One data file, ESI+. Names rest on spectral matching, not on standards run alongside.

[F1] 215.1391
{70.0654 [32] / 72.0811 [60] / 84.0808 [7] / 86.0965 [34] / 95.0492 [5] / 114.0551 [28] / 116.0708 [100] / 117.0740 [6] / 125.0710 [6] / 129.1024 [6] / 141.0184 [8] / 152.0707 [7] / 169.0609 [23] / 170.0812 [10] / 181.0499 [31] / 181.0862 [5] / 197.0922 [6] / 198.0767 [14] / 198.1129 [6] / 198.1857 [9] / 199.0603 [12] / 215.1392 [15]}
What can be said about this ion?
Composition C10H19N2O3+; not identified further. Class: Carboxylic acids and derivatives. Confidence 1.00. tR 0.6 min.
Assigned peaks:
m/z 70.0654 C4H8N+
m/z 72.0811 C4H10N+
m/z 84.0808 C5H10N+
m/z 86.0965 C5H12N+
m/z 95.0492 C6H7O+
m/z 114.0551 C5H8NO2+
m/z 116.0708 C5H10NO2+ (C5H9NO lost)
m/z 125.0710 C6H9N2O+ (C4H10O2 lost)
m/z 129.1024 C6H13N2O+ (C4H6O2 lost)
m/z 152.0707 C8H10NO2+ (C2H9NO lost)
m/z 170.0812 C8H12NO3+ (C2H7N lost)
m/z 198.1129 C10H16NO3+ (NH3 lost)
m/z 215.1392 C10H19N2O3+ precursor

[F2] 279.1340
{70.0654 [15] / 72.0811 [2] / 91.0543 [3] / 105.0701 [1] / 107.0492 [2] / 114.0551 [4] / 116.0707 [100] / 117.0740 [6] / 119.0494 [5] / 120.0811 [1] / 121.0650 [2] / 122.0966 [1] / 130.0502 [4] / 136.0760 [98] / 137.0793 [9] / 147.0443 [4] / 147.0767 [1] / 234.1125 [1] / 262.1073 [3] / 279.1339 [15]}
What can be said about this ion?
Neutral formula C14H18N2O4 ([M+H]+); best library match tyrosyl-proline, SMILES NC(Cc1ccc(O)cc1)C(=O)N1CCCC1C(=O)O. Belongs to Carboxylic acids and derivatives. tR 0.7 min.
Assigned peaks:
m/z 70.0654 C4H8N+ pyrrolinium (proline/pyrrolidine immonium)
m/z 72.0811 C4H10N+
m/z 91.0543 C7H7+ benzyl/tropylium
m/z 114.0551 C5H8NO2+ (piece *N1CCCC1C(=O)O)
m/z 116.0707 C5H10NO2+ (piece *N1CCCC1C(=O)O)
m/z 119.0494 C8H7O+
m/z 120.0811 C8H10N+ phenylalanine immonium
m/z 121.0650 C8H9O+
m/z 136.0760 C8H10NO+ tyrosine immonium
m/z 147.0443 C9H7O2+
m/z 234.1125 C13H16NO3+ (CH3NO lost)
m/z 262.1073 C14H16NO4+ (NH3 lost)
m/z 279.1339 C14H19N2O4+ precursor

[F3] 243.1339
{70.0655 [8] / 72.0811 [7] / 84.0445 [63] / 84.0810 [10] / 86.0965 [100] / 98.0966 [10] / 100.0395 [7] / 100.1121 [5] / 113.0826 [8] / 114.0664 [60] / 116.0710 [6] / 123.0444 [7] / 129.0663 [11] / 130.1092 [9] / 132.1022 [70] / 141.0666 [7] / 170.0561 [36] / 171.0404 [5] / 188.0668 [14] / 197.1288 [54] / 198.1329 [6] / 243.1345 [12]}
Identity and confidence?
Composition C11H19N2O4+; not identified further. Class: Carboxylic acids and derivatives. Confidence 1.00. tR 0.7 min.
Assigned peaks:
m/z 70.0655 C4H8N+
m/z 72.0811 C4H10N+
m/z 84.0445 C4H6NO+
m/z 84.0810 C5H10N+
m/z 86.0965 C5H12N+
m/z 98.0966 C6H12N+
m/z 100.0395 C4H6NO2+
m/z 100.1121 C6H14N+
m/z 123.0444 C7H7O2+
m/z 129.0663 C5H9N2O2+
m/z 132.1022 C6H14NO2+
m/z 141.0666 C6H9N2O2+
m/z 171.0404 C6H7N2O4+ (C5H12 lost)
m/z 197.1288 C10H17N2O2+ (CH2O2 lost)
m/z 243.1345 C11H19N2O4+ precursor

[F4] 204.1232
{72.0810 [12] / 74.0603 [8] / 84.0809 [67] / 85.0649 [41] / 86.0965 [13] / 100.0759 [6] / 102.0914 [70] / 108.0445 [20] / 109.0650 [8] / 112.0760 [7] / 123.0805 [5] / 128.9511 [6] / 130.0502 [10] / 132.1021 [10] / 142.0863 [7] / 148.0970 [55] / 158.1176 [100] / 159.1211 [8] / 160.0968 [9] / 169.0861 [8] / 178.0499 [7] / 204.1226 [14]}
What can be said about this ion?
Composition C9H18NO4+; not identified further. Class: Carboxylic acids and derivatives. Confidence 1.00. tR 0.7 min.
Assigned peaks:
m/z 72.0810 C4H10N+
m/z 74.0603 C3H8NO+
m/z 84.0809 C5H10N+
m/z 85.0649 C5H9O+
m/z 86.0965 C5H12N+
m/z 100.0759 C5H10NO+
m/z 102.0914 C5H12NO+
m/z 108.0445 C6H6NO+ (C3H12O3 lost)
m/z 109.0650 C7H9O+ (C2H9NO3 lost)
m/z 112.0760 C6H10NO+ (C3H8O3 lost)
m/z 123.0805 C8H11O+ (CH7NO3 lost)
m/z 130.0502 C5H8NO3+ (C4H10O lost)
m/z 132.1021 C6H14NO2+ (C3H4O2 lost)
m/z 142.0863 C7H12NO2+ (C2H6O2 lost)
m/z 148.0970 C6H14NO3+ (C3H4O lost)
m/z 158.1176 C8H16NO2+ (CH2O2 lost)
m/z 160.0968 C7H14NO3+ (C2H4O lost)
m/z 169.0861 C9H13O3+ (H2O + NH3 lost)
m/z 204.1226 C9H18NO4+ precursor

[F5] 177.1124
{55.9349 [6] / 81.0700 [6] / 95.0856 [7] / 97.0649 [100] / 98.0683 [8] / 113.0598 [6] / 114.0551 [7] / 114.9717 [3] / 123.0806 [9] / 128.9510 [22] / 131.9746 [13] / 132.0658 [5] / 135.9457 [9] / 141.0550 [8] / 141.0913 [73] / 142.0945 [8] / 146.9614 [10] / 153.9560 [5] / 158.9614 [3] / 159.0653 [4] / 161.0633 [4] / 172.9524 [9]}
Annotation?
Likely formula C8H16O4 ([M+H]+, ion C8H17O4+). Confidence 0.92. tR 0.7 min.
Assigned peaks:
m/z 81.0700 C6H9+ (C2H8O4 lost)
m/z 95.0856 C7H11+ (CH6O4 lost)
m/z 97.0649 C6H9O+ (C2H8O3 lost)
m/z 113.0598 C6H9O2+ (C2H8O2 lost)
m/z 123.0806 C8H11O+ (3 H2O lost)
m/z 141.0913 C8H13O2+ (2 H2O lost)
Possible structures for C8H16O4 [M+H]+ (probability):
CC(O)C1(O)CCC(O)OC1C (in silico) (0.18)
2,3-Dihydropyrenophorolic acid, CC(O)CCC(O)CCC(=O)O (0.04)
other (0.78)

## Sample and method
Organism: Homo sapiens
MS platform: Q Exactive
Sample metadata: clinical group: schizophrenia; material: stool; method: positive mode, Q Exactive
Dataset: Schizophrenia and aging study
